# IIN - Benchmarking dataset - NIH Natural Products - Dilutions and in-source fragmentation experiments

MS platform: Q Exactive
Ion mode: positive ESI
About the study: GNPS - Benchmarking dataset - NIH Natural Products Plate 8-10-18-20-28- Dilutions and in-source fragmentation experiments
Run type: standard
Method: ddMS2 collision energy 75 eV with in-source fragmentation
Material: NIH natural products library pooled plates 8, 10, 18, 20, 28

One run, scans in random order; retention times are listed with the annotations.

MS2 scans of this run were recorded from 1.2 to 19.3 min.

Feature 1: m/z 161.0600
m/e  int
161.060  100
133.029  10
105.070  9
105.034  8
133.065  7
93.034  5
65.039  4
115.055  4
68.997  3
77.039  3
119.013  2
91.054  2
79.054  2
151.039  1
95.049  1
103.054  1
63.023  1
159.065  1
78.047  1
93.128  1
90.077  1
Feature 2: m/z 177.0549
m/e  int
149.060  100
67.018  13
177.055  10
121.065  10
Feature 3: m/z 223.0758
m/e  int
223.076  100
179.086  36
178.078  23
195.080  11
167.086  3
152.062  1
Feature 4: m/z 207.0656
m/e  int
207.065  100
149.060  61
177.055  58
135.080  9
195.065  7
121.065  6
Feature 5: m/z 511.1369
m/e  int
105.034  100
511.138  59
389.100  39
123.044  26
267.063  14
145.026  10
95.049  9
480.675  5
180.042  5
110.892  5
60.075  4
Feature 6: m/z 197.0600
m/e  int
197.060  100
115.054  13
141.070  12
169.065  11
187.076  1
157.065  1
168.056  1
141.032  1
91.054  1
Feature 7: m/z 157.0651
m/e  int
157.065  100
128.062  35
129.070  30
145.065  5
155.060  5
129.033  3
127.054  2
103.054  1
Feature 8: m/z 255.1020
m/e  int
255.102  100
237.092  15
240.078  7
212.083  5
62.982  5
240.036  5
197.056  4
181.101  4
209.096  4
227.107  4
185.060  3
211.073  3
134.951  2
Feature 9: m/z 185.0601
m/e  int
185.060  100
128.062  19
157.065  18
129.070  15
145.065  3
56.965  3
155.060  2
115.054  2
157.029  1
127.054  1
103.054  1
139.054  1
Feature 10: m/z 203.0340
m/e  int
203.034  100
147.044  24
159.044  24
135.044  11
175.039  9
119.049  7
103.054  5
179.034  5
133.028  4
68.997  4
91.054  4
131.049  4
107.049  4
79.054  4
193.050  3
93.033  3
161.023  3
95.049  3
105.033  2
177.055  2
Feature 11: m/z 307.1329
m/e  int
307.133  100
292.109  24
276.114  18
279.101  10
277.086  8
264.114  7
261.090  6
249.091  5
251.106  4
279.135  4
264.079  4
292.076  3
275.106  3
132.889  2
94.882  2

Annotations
1 (161.0600): The ion is C10H9O2+. Elutes at 631 s.
Assigned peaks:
- m/z 161.060 precursor
- m/z 133.065 C9H9O+ loss of CO
- m/z 133.029 C8H5O2+ loss of C2H4
- m/z 115.055 C9H7+ loss of CH2O2
- m/z 105.070 C8H9+ loss of C2O2
- m/z 105.034 C7H5O+ loss of C3H4O
- m/z 103.054 C8H7+ loss of C2H2O2
- m/z 95.049 C6H7O+ loss of C4H2O
- m/z 93.034 C6H5O+ loss of C4H4O
- m/z 91.054 C7H7+ loss of C3H2O2
- m/z 79.054 C6H7+ loss of C4H2O2
- m/z 77.039 C6H5+ loss of C4H4O2
- m/z 68.997 C3HO2+ loss of C7H8
- m/z 65.039 C5H5+ loss of C5H4O2
- m/z 63.023 C5H3+ loss of C5H6O2
Candidates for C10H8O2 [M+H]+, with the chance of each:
- 2-methylchromen-4-one, Cc1cc(=O)c2ccccc2o1 10%
- Methylchromone, Cc1coc2ccccc2c1=O 3%
- none of these 87%
2 (177.0549): The ion is C10H9O3+. Elutes at 490 s.
Assigned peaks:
- m/z 177.055 precursor
- m/z 149.060 C9H9O2+ loss of CO
- m/z 121.065 C8H9O+ loss of C2O2
- m/z 67.018 C4H3O+
3 (223.0758): Likely formula C15H10O2 ([M+H]+, ion C15H11O2+). Elutes at 755 s.
Assigned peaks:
- m/z 223.076 precursor
- m/z 195.080 C14H11O+ loss of CO
- m/z 179.086 C14H11+ loss of CO2
- m/z 178.078 C14H10+•
- m/z 167.086 C13H11+ loss of C2O2
Candidates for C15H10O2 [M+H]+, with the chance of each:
- 6-phenylchromen-2-one, O=c1ccc2cc(-c3ccccc3)ccc2o1 7%
- 3-Phenylcoumarin, O=c1oc2ccccc2cc1-c1ccccc1 6%
- none of these 87%
4 (207.0656): The ion is C11H11O4+. Elutes at 490 s.
Assigned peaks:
- m/z 207.065 precursor
- m/z 177.055 C10H9O3+ loss of CH2O
- m/z 149.060 C9H9O2+ loss of C2H2O2
- m/z 135.080 C9H11O+ loss of C2O3
- m/z 121.065 C8H9O+ loss of C3H2O3
5 (511.1369): Likely formula C28H24O8 ([M+Na]+, ion C28H24NaO8+). Likely class: Benzene and substituted derivatives. Elutes at 718 s.
Assigned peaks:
- m/z 511.138 precursor
- m/z 389.100 C21H18NaO6+
- m/z 267.063 C14H12NaO4+
- m/z 145.026 C7H6NaO2+
- m/z 123.044 C7H7O2+
- m/z 105.034 C7H5O+
- m/z 95.049 C6H7O+
Candidates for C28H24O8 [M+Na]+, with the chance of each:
- O=C(OCC1=CC(OC(=O)c2ccccc2)C(O)C(OC(=O)c2ccccc2)C1O)c1ccccc1 23%
- O=C(OCC1=CC(O)C(O)C(OC(=O)c2ccccc2)C1OC(=O)c1ccccc1)c1ccccc1 12%
- O=C(OCC1=CC(OC(=O)c2ccccc2)C(OC(=O)c2ccccc2)C(O)C1O)c1ccccc1 9%
- O=C(OCC(OC(=O)c1ccccc1)C1C(=O)CC(O)C1OC(=O)c1ccccc1)c1ccccc1 3%
- none of these 53%
6 (197.0600): The ion is C13H9O2+. Elutes at 604 s.
Assigned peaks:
- m/z 197.060 precursor
- m/z 169.065 C12H9O+ loss of CO
- m/z 141.070 C11H9+ loss of C2O2
- m/z 115.054 C9H7+ loss of C4H2O2
7 (157.0651): The ion is C11H9O+. Elutes at 479 s.
Assigned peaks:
- m/z 129.070 C10H9+ loss of CO
- m/z 129.033 C9H5O+ loss of C2H4
- m/z 128.062 C10H8+•
- m/z 127.054 C10H7+ loss of CH2O
- m/z 103.054 C8H7+ loss of C3H2O
Candidates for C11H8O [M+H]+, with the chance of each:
- 1-Naphthaldehyde, O=Cc1cccc2ccccc12 24%
- cyclopenta[8]annulen-3-one, O=c1ccc2ccccccc1=2 9%
- 2-Naphthaldehyde, O=Cc1ccc2ccccc2c1 6%
- 4,5-Benzotropone, O=c1ccc2ccccc2cc1 4%
- none of these 57%
8 (255.1020): Likely formula C16H14O3 ([M+H]+, ion C16H15O3+). Elutes at 756 s.
Assigned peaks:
- m/z 255.102 precursor
- m/z 240.078 C15H12O3+•
- m/z 237.092 C16H13O2+ loss of H2O
- m/z 227.107 C15H15O2+ loss of CO
- m/z 212.083 C14H12O2+•
- m/z 209.096 C15H13O+ loss of CH2O2
- m/z 185.060 C12H9O2+ loss of C4H6O
- m/z 181.101 C14H13+ loss of C2H2O3
Candidates, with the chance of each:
- Eleutherin, COc1cccc2c1C(=O)C1=C(CC(C)OC1C)C2=O as [M+H-H2O]+ 8%
- 5-methoxy-1-methyl-1,4-dihydroanthracene-9,10-dione, COc1cccc2c1C(=O)C1=C(C2=O)C(C)C=CC1 as [M+H]+ 5%
- 8-hydroxy-1,3,7-trimethylbenzo[c]chromen-6-one, Cc1cc(C)c2c(c1)oc(=O)c1c(C)c(O)ccc12 as [M+H]+ 3%
- none of these 84%
9 (185.0601): The ion is C12H9O2+. Elutes at 478 s.
Assigned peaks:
- m/z 185.060 precursor
- m/z 157.065 C11H9O+ loss of CO
- m/z 139.054 C11H7+ loss of CH2O2
- m/z 129.070 C10H9+ loss of C2O2
- m/z 128.062 C10H8+•
- m/z 127.054 C10H7+ loss of C2H2O2
- m/z 115.054 C9H7+ loss of C3H2O2
- m/z 103.054 C8H7+ loss of C4H2O2
10 (203.0340): The ion is C11H7O4+. Elutes at 627 s.
Assigned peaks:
- m/z 203.034 precursor
- m/z 175.039 C10H7O3+ loss of CO
- m/z 161.023 C9H5O3+ loss of C2H2O
- m/z 159.044 C10H7O2+ loss of CO2
- m/z 147.044 C9H7O2+ loss of C2O2
- m/z 133.028 C8H5O2+ loss of C3H2O2
- m/z 131.049 C9H7O+ loss of C2O3
- m/z 119.049 C8H7O+ loss of C3O3
- m/z 105.033 C7H5O+ loss of C4H2O3
- m/z 103.054 C8H7+ loss of C3O4
- m/z 68.997 C3HO2+
11 (307.1329): The ion is C20H19O3+. Elutes at 466 s.
Assigned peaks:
- m/z 307.133 precursor
- m/z 292.109 C19H16O3+•
- m/z 279.101 C18H15O3+ loss of C2H4
- m/z 277.086 C18H13O3+ loss of C2H6
- m/z 276.114 C19H16O2+•
- m/z 275.106 C19H15O2+ loss of CH4O
- m/z 264.114 C18H16O2+•
- m/z 264.079 C17H12O3+•
- m/z 261.090 C18H13O2+ loss of C2H6O
- m/z 251.106 C17H15O2+ loss of C3H4O
- m/z 249.091 C17H13O2+ loss of C3H6O
